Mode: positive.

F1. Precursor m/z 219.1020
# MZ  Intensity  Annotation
71.0860  88  C5H11+ loss of C8H4O3
78.1038  83
83.0498  94  C5H7O+ loss of C8H8O2
92.9418  74
95.0857  70  C7H11+ loss of C6H4O3
105.0704  113  C8H9+ loss of C5H6O3
117.0707  86  C9H9+ loss of C4H6O3
119.0860  72  C9H11+ loss of C4H4O3
121.1010  393  C9H13+ loss of C4H2O3
131.0856  113  C10H11+ loss of C3H4O3
133.1021  79  C10H13+ loss of C3H2O3
145.1019  94  C11H13+ loss of C2H2O3
159.0811  74  C11H11O+ loss of C2H4O2
159.1172  79
161.0964  131  C11H13O+ loss of C2H2O2
175.0757  999  C11H11O2+ loss of C2H4O
201.1646  81
219.1017  636  C13H15O3+ precursor
Assignment: Ion formula C13H15O3+; adduct and structure open. Elutes at 4.4 min.

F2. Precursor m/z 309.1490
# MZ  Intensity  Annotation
93.0702  208  C7H9+
105.0700  211  C8H9+
107.0492  578  C7H7O+
133.0649  555  C9H9O+ loss of C11H12O2
137.0599  734  C8H9O2+ loss of C12H12O
147.0443  282  C9H7O2+ loss of C11H14O
147.0807  255  C10H11O+ loss of C10H10O2
157.0652  226  C11H9O+ loss of C9H12O2
161.0599  471  C10H9O2+ loss of C10H12O
162.0677  683  C10H10O2+•
163.0759  199  C10H11O2+ loss of C10H10O
185.0966  251  C13H13O+ loss of C7H8O2
229.0870  208  C14H13O3+ loss of C6H8
235.0758  484  C16H11O2+ loss of C4H10O
267.1015  225  C17H15O3+ loss of C3H6
273.1837  172
291.1964  416
309.1484  999  C20H21O3+ precursor
Assignment: Ion formula C20H21O3+; adduct and structure open. Elutes at 4.4 min.

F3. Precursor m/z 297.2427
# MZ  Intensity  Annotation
57.0704  389  C4H9+
67.0546  395  C5H7+
81.0701  616  C6H9+
83.0858  452  C6H11+
93.0700  400  C7H9+
95.0857  599  C7H11+
107.0857  528  C8H11+ loss of C10H22O3
109.0650  999  C7H9O+ loss of C11H24O2
109.1013  477  C8H13+ loss of C10H20O3
111.0806  655  C7H11O+ loss of C11H22O2
121.1010  438  C9H13+ loss of C9H20O3
127.1119  650  C8H15O+ loss of C10H18O2
135.1169  444  C10H15+ loss of C8H18O3
155.1068  426  C9H15O2+ loss of C9H18O
175.1120  414
261.1852  495
279.1960  978
279.2325  488  C18H31O2+ loss of H2O
Assignment: Ion formula C18H33O3+; adduct and structure open. Elutes at 4.5 min.

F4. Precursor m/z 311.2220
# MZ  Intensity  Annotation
71.0495  288  C4H7O+
71.0859  279  C5H11+
81.0701  313  C6H9+
83.0857  281  C6H11+
93.0700  369  C7H9+
95.0857  379  C7H11+
97.1014  313  C7H13+
99.0442  331  C5H7O2+
107.0857  336  C8H11+
109.1012  420  C8H13+
125.0963  402  C8H13O+ loss of C10H18O3
127.1119  965
155.1069  931  C9H15O2+ loss of C9H16O2
163.1122  356  C11H15O+ loss of C7H16O3
165.1275  339  C11H17O+ loss of C7H14O3
209.1171  287
275.2005  438  C18H27O2+ loss of 2 H2O
293.2112  999  C18H29O3+ loss of H2O
Assignment: Level 3: related to the [M+H-H2O]+ ion of 8-hydroxy-8-(3-octyloxiran-2-yl)octanoic acid, CCCCCCCCC1OC1C(O)CCCCCCC(=O)O, with +O -H2 (+13.9793 Da). That gives C18H31O4+. Treat the relationship as a lead only. Elutes at 4.5 min.

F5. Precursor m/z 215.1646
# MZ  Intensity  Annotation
59.0496  72  C3H7O+ loss of C9H16O2
67.0546  107  C5H7+ loss of C7H16O3
71.0496  54  C4H7O+ loss of C8H16O2
81.0701  395  C6H9+ loss of C6H14O3
83.0857  199  C6H11+ loss of C6H12O3
93.0700  155  C7H9+ loss of C5H14O3
95.0856  51  C7H11+ loss of C5H12O3
97.1016  43  C7H13+ loss of C5H10O3
105.0701  48  C8H9+ loss of C4H14O3
107.0857  53  C8H11+ loss of C4H12O3
109.1013  78  C8H13+ loss of C4H10O3
111.0805  63  C7H11O+ loss of C5H12O2
123.1169  999  C9H15+ loss of C3H8O3
133.1013  425  C10H13+ loss of C2H10O3
141.1278  48  C9H17O+ loss of C3H6O2
151.1120  118  C10H15O+ loss of C2H8O2
169.1222  91  C10H17O2+ loss of C2H6O
187.1329  390  C10H19O3+ loss of C2H4
Assignment: Ion C12H23O3+, likely [M+H]+ of C12H22O3; structure open. Elutes at 4.5 min.
Candidates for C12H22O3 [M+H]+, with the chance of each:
- ethyl 9-oxodecanoate, CCOC(=O)CCCCCCCC(C)=O, p=0.43
- not listed, p=0.57

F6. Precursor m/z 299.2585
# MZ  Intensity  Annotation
55.0549  230  C4H7+
57.0706  113  C4H9+
67.0548  163  C5H7+
69.0703  289  C5H9+
71.0863  109  C5H11+
81.0702  232  C6H9+
83.0858  419  C6H11+
95.0857  285  C7H11+
97.1013  999  C7H13+
99.0809  110  C6H11O+
107.0857  297  C8H11+ loss of C10H24O3
109.1013  244  C8H13+ loss of C10H22O3
111.1175  124  C8H15+ loss of C10H20O3
125.0962  788  C8H13O+ loss of C10H22O2
171.1027  163  C9H15O3+ loss of C9H20
189.1124  639
245.2278  126
263.2390  114
Assignment: Ion formula C18H35O3+; adduct and structure open. Elutes at 4.5 min.

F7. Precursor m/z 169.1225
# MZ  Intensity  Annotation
67.0546  269  C5H7+ loss of C5H10O2
71.0496  198  C4H7O+ loss of C6H10O
79.0546  151  C6H7+ loss of C4H10O2
81.0702  999  C6H9+ loss of C4H8O2
83.0858  159  C6H11+ loss of C4H6O2
93.0701  273  C7H9+ loss of C3H8O2
95.0856  299  C7H11+ loss of C3H6O2
105.0700  230  C8H9+ loss of C2H8O2
109.0289  203
109.0650  801  C7H9O+ loss of C3H8O
109.1012  249  C8H13+ loss of C2H4O2
111.0442  345  C6H7O2+ loss of C4H10
111.0807  218  C7H11O+ loss of C3H6O
123.0806  643
123.1169  288  C9H15+ loss of CH2O2
133.1013  190  C10H13+ loss of 2 H2O
141.0547  603
151.0758  209
Assignment: Ion C10H17O2+, likely [M+H]+ of C10H16O2; structure open. Elutes at 4.5 min.

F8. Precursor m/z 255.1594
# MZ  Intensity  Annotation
67.0547  35
79.0545  69  C6H7+ loss of C8H16O4
81.0701  73  C6H9+ loss of C8H14O4
83.0857  45  C6H11+ loss of C8H12O4
93.0700  136  C7H9+ loss of C7H14O4
95.0856  201  C7H11+ loss of C7H12O4
107.0492  54  C7H7O+ loss of C7H16O3
107.0856  144  C8H11+ loss of C6H12O4
117.0699  30
119.0856  73  C9H11+ loss of C5H12O4
121.0650  31
121.1013  119  C9H13+ loss of C5H10O4
135.1169  480  C10H15+ loss of C4H8O4
145.1014  247  C11H13+ loss of C3H10O4
163.1119  768  C11H15O+ loss of C3H8O3
181.1225  132  C11H17O2+ loss of C3H6O2
209.1173  111  C12H17O3+ loss of C2H6O
227.1281  999  C12H19O4+ loss of C2H4
Assignment: Ion C14H23O4+, likely [M+H]+ of C14H22O4; structure open. Elutes at 4.5 min.

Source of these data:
Organism or sample type: Homo sapiens
Instrument: Q Exactive
Material: skin swab
Data set: Pharm vs Control Skin study
Accession: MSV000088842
